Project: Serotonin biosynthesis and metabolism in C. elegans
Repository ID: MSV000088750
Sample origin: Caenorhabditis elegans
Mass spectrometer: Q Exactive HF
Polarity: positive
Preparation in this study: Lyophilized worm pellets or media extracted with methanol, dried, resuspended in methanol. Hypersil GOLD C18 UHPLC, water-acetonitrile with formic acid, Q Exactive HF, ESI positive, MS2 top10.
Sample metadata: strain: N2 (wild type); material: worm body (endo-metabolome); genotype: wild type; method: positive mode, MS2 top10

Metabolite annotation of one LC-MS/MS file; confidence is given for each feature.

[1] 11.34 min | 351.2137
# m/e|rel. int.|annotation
93.037|8|
125.021|6|C4H6NaO3+
193.120|7|C10H18NaO2+
221.115|7|C11H18NaO3+
235.131|7|C12H20NaO3+
249.146|7|C13H22NaO3+
263.162|22|C14H24NaO3+
265.141|6|C13H22NaO4+
277.141|6|C14H22NaO4+
291.157|5|C15H24NaO4+
291.193|8|C16H28NaO3+
333.204|11|C18H30NaO4+
333.224|9|
351.214|100|precursor
What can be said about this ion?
Likely formula C18H32O5 ([M+Na]+, ion C18H32NaO5+).

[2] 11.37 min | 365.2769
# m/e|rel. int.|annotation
92.033|2|
126.053|24|C4H9NNaO2+
132.080|1|
160.076|2|
161.911|1|
182.899|1|
189.102|3|
240.232|9|C15H30NO+
262.214|14|C15H29NNaO+
287.724|1|
305.313|1|
307.272|26|C17H36N2NaO+
345.111|1|
365.278|100|precursor
Which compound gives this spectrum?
[M+Na]+ of C19H38N2O3: Lauramidopropyl betaine, CCCCCCCCCCCC(=O)NCCC[N+](C)(C)CC(=O)[O-], or an isomer much like it. Likely class: Carboxylic acids and derivatives.
Ranked candidates for C19H38N2O3 [M+Na]+: Lauramidopropyl betaine, CCCCCCCCCCCC(=O)NCCC[N+](C)(C)CC(=O)[O-], p=0.93; none of these, p=0.07

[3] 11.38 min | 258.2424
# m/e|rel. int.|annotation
57.070|5|C4H9+
62.061|100|C2H8NO+
71.086|4|
83.086|4|
95.086|4|C7H11+
104.107|6|
109.101|4|
240.232|3|
241.216|15|C15H29O2+
258.242|19|precursor
Identity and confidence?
Level 3: NAE 13:0 | C15H31NO2 | [M+H]+. Branching and the place of the chain on the backbone are not determined.

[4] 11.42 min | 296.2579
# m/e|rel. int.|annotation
62.061|95|C2H8NO+
67.055|7|C5H7+
81.070|8|C6H9+
86.060|15|C4H8NO+
95.086|12|C7H11+
98.060|3|
109.101|7|C8H13+
121.101|4|
123.117|3|
135.117|4|C10H15+
217.195|5|C16H25+
278.247|28|C18H32NO+
279.231|4|
296.258|100|precursor
Annotation?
Level 3: NAE 16:2 | C18H33NO2 | [M+H]+. The chain is known only by its carbons and double bonds.

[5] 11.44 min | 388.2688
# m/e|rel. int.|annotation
84.045|12|C4H6NO+
96.045|19|C5H6NO+
99.044|5|C5H7O2+
126.055|40|C6H8NO2+
144.066|100|C6H10NO3+
160.076|4|C10H10NO+
184.073|5|
304.227|4|C19H30NO2+
310.237|8|C18H32NO3+
322.237|30|C19H32NO3+
352.248|12|C20H34NO4+
365.679|4|
370.259|28|C20H36NO5+
388.269|45|precursor
Annotation?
Composition C20H38NO6+; not identified further.

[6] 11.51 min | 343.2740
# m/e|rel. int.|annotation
160.076|11|C10H10NO+
186.092|3|
240.232|29|C15H30NO+
314.248|15|C21H32NO+
326.248|100|C22H32NO+
343.274|10|precursor
Which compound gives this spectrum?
Likely formula C22H34N2O ([M+H]+, ion C22H35N2O+).
Ranked candidates for C22H34N2O [M+H]+: CCCCCCCCC=CCNCCc1c[nH]c2ccc(OC)cc12, p=0.08; CCCCCCCCCC=CCNCCc1c[nH]c2ccc(O)cc12 (in silico), p=0.06; CCCCCCCCCCCC1NCCc2c1[nH]c1ccc(O)cc21 (in silico), p=0.06; none of these, p=0.80

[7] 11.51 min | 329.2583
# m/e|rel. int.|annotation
98.984|10|
146.060|4|
172.076|46|C11H10NO+
174.091|8|C11H12NO+
186.092|16|C12H12NO+
200.107|6|C13H14NO+
264.873|8|
282.884|5|
312.232|100|C21H30NO+
329.259|52|precursor
Identity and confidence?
Composition C21H33N2O+; not identified further.
Ranked candidates for C21H32N2O [M+H]+: CCCCCCCCC=CCNCCc1c[nH]c2ccc(O)cc12, p=0.11; CCCCCCCCCCC1NCCc2c1[nH]c1ccc(O)cc21 (in silico), p=0.07; none of these, p=0.82

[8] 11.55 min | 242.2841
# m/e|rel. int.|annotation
57.070|11|C4H9+
71.086|13|C5H11+
130.159|8|C8H20N+
242.284|100|precursor
What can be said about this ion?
Composition C16H36N+; not identified further. Likely class: Organonitrogen compounds.

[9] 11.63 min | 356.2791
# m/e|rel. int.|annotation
60.081|12|C3H10N+
81.070|3|
85.029|67|C4H5O2+
95.086|2|
97.065|2|
121.101|2|
157.050|8|C7H9O4+
177.164|3|C13H21+
195.175|5|C13H23O+
297.206|2|
315.120|3|
338.258|2|
356.279|100|precursor
Identity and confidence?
acylcarnitine; CAR 13:1; C20H37NO4; [M+H]+. The chain is known only by its carbons and double bonds.

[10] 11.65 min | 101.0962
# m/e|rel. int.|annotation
55.055|83|C4H7+
57.070|3|
59.050|9|C3H7O+
60.045|6|
83.086|100|C6H11+
101.096|14|precursor
Annotation?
Likely formula C6H12O ([M+H]+, ion C6H13O+).
Ranked candidates for C6H12O [M+H]+: Ethyl isopropyl ketone, CCC(=O)C(C)C, p=0.12; Methyl isobutyl ketone, CC(=O)CC(C)C, p=0.03; none of these, p=0.85

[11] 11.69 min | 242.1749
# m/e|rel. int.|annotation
57.070|88|C4H9+
69.070|8|
71.086|100|C5H11+
76.040|66|C2H6NO2+
81.070|6|C6H9+
83.086|18|C6H11+
93.037|11|
93.070|7|C7H9+
107.086|11|C8H11+
130.159|60|
149.133|43|C11H17+
167.143|17|C11H19O+
190.795|5|
242.175|19|precursor
Annotation?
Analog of N-Nonanoylglycine (CCCCCCCCC(=O)NCC(=O)O); mass difference +26.0157, +C2H2. Ion C13H24NO3+, neutral C13H23NO3. Most simply C2H2 more (two carbons and a double bond), position undetermined. Treat the relationship as a lead only.

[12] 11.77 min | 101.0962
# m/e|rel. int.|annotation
55.055|83|C4H7+
59.050|10|C3H7O+
60.045|6|
83.086|100|C6H11+
101.096|16|precursor
What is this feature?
Likely formula C6H12O ([M+H]+, ion C6H13O+).
Ranked candidates for C6H12O [M+H]+: Ethyl isopropyl ketone, CCC(=O)C(C)C, p=0.12; Methyl isobutyl ketone, CC(=O)CC(C)C, p=0.03; none of these, p=0.85

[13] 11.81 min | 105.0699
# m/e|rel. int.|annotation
53.039|4|C4H5+
79.055|26|C6H7+
95.049|4|
103.054|15|
105.070|100|precursor
Identity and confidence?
Composition C8H9+; not identified further.

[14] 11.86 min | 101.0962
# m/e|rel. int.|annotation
55.055|87|C4H7+
59.050|9|C3H7O+
60.045|6|
83.086|100|C6H11+
101.096|16|precursor
Annotation?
Composition C6H13O+; not identified further.

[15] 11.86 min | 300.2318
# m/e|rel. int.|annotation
67.055|7|C5H7+
72.045|3|C3H6NO+
79.055|5|C6H7+
81.070|4|C6H9+
91.054|5|C7H7+
93.070|5|C7H9+
95.086|4|C7H11+
98.060|12|C5H8NO+
105.070|4|C8H9+
119.086|3|C9H11+
124.076|15|C7H10NO+
131.086|4|C10H11+
133.101|3|C10H13+
300.232|100|precursor
What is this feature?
Composition C20H30NO+; not identified further.

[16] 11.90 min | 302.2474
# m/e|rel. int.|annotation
67.055|4|C5H7+
69.070|2|C5H9+
79.055|3|C6H7+
81.070|4|C6H9+
86.060|3|C4H8NO+
91.054|4|C7H7+
93.070|4|C7H9+
95.086|2|C7H11+
98.060|11|C5H8NO+
105.070|3|C8H9+
119.086|4|C9H11+
124.076|12|C7H10NO+
133.101|3|C10H13+
302.248|100|precursor
Identity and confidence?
Composition C20H32NO+; not identified further.

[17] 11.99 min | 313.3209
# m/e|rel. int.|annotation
57.070|2|C4H9+
60.045|4|C2H6NO+
71.086|2|C5H11+
142.159|33|C9H20N+
172.170|33|C10H22NO+
313.321|100|precursor
Best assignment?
Likely formula C19H40N2O ([M+H]+, ion C19H41N2O+). Likely class: Carboxylic acids and derivatives.
Ranked candidates for C19H40N2O [M+H]+: CCCCCCCCNCCC(=O)NCCCCCCCC (in silico), p=0.10; none of these, p=0.90

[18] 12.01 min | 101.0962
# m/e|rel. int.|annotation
55.055|85|C4H7+
59.050|10|C3H7O+
60.045|6|
83.086|100|C6H11+
101.096|16|precursor
Annotation?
Likely formula C6H12O ([M+H]+, ion C6H13O+).
Ranked candidates for C6H12O [M+H]+: Ethyl isopropyl ketone, CCC(=O)C(C)C, p=0.12; Methyl isobutyl ketone, CC(=O)CC(C)C, p=0.03; none of these, p=0.85

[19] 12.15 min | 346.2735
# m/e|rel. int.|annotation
62.061|84|C2H8NO+
67.055|7|C5H7+
79.055|7|C6H7+
81.070|11|C6H9+
93.070|9|C7H9+
119.086|9|C9H11+
131.086|8|C10H11+
145.101|9|C11H13+
159.117|7|C12H15+
173.132|6|C13H17+
187.149|6|C14H19+
267.211|6|C20H27+
285.221|16|C20H29O+
346.274|100|precursor
Best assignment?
NAE 20:5, C22H35NO2, [M+H]+; N-acylethanolamine by its class-specific fragments. Double-bond position and branching are not determined.

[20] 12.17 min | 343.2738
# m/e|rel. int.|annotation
146.060|5|C9H8NO+
172.076|46|C11H10NO+
174.092|11|C11H12NO+
186.092|17|C12H12NO+
200.107|9|C13H14NO+
240.232|20|C15H30NO+
326.248|100|C22H32NO+
343.274|67|precursor
Best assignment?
Likely formula C22H34N2O ([M+H]+, ion C22H35N2O+).
Ranked candidates for C22H34N2O [M+H]+: CCCCCCCCC=CCNCCc1c[nH]c2ccc(OC)cc12, p=0.08; CCCCCCCCCC=CCNCCc1c[nH]c2ccc(O)cc12 (in silico), p=0.06; CCCCCCCCCCCC1NCCc2c1[nH]c1ccc(O)cc21 (in silico), p=0.06; none of these, p=0.80

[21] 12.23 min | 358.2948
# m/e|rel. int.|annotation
60.081|12|C3H10N+
85.029|89|C4H5O2+
299.222|7|C17H31O4+
358.295|100|precursor
Annotation?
CAR 13:0, C20H39NO4, [M+H]+; acylcarnitine by its class-specific fragments. The spectrum gives chain length, not branching or attachment site.

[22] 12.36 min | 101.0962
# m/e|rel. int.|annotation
55.055|87|C4H7+
57.071|3|
59.050|10|C3H7O+
60.045|6|
83.086|100|C6H11+
101.096|17|precursor
Annotation?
Likely formula C6H12O ([M+H]+, ion C6H13O+).
Ranked candidates for C6H12O [M+H]+: Ethyl isopropyl ketone, CCC(=O)C(C)C, p=0.12; Methyl isobutyl ketone, CC(=O)CC(C)C, p=0.03; none of these, p=0.85

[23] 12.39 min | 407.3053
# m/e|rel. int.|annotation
69.070|8|C5H9+
81.070|26|C6H9+
95.086|20|C7H11+
107.086|5|C8H11+
109.101|11|C8H13+
149.133|4|C11H17+
155.010|5|
160.076|15|C10H10NO+
172.076|18|C11H10NO+
184.074|12|
186.091|18|C12H12NO+
378.278|6|C26H36NO+
390.279|37|C27H36NO+
407.306|100|precursor
What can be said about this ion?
Level 4: C27H38N2O | [M+H]+.

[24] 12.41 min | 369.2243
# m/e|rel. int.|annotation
123.042|14|C5H8NaO2+
125.021|31|C4H6NaO3+
137.057|15|C6H10NaO2+
139.037|15|C5H8NaO3+
151.073|9|C7H12NaO2+
165.089|12|C8H14NaO2+
179.068|7|C8H12NaO3+
179.104|9|C9H16NaO2+
221.151|7|C12H22NaO2+
253.272|9|
271.283|22|
281.172|13|C14H26NaO4+
351.235|9|
369.225|100|precursor
Annotation?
Likely formula C18H34O6 ([M+Na]+, ion C18H34NaO6+).

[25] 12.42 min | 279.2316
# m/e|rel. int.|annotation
57.070|9|C4H9+
69.070|7|C5H9+
71.086|9|C5H11+
81.070|20|C6H9+
83.086|8|C6H11+
93.070|9|C7H9+
95.049|8|C6H7O+
95.086|21|C7H11+
109.101|9|C8H13+
121.101|8|C9H13+
123.117|7|C9H15+
221.191|8|C15H25O+
261.221|7|C18H29O+
279.232|100|precursor
Which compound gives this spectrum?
Composition C18H31O2+; not identified further.

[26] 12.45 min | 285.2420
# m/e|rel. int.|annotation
57.034|12|C3H5O+
57.070|29|C4H9+
69.070|10|C5H9+
71.086|30|C5H11+
81.070|15|C6H9+
83.086|12|C6H11+
85.101|11|C6H13+
95.086|24|C7H11+
97.101|13|C7H13+
109.101|13|C8H13+
123.117|10|C9H15+
229.216|12|C14H29O2+
239.256|10|
285.242|100|precursor
Best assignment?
Lipid MG 14:0 (C17H34O4, [M+H-H2O]+), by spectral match. The spectrum gives chain length, not branching or attachment site. Class: monoacylglycerol.

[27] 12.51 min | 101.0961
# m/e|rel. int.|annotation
55.055|82|C4H7+
57.070|3|
59.050|9|C3H7O+
60.045|7|
83.086|100|C6H11+
101.096|16|precursor
Best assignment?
Composition C6H13O+; not identified further.

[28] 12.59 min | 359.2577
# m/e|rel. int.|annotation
67.055|33|C5H7+
79.055|28|C6H7+
81.070|31|C6H9+
91.055|30|C7H7+
93.070|29|C7H9+
95.086|21|C7H11+
105.070|19|C8H9+
107.086|18|C8H11+
117.070|15|C9H9+
119.086|19|C9H11+
129.055|15|C6H9O3+
131.086|20|C10H11+
133.101|14|C10H13+
359.258|100|precursor
Annotation?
Composition C23H35O3+; not identified further.

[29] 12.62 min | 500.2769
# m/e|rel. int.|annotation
67.055|9|C5H7+
79.055|9|C6H7+
81.070|9|C6H9+
91.054|10|C7H7+
93.070|10|C7H9+
95.086|8|C7H11+
105.070|5|C8H9+
107.086|6|C8H11+
119.086|8|C9H11+
129.055|5|C6H9O3+
131.086|8|C10H11+
328.263|7|C22H34NO+
359.258|100|C23H35O3+
500.278|29|precursor
Identity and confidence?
[M+H]+ of LPE 20:5, C25H42NO7P (rule-based lipid annotation). The chain is known only by its carbons and double bonds.

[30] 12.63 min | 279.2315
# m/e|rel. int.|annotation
57.070|6|C4H9+
67.055|8|C5H7+
81.070|18|C6H9+
93.070|8|C7H9+
95.049|7|C6H7O+
95.086|21|C7H11+
97.065|6|C6H9O+
107.086|6|C8H11+
109.101|10|C8H13+
121.101|10|C9H13+
135.117|7|C10H15+
221.190|7|C15H25O+
261.221|6|C18H29O+
279.232|100|precursor
What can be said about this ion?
Composition C18H31O2+; not identified further. Likely class: Fatty Acyls.
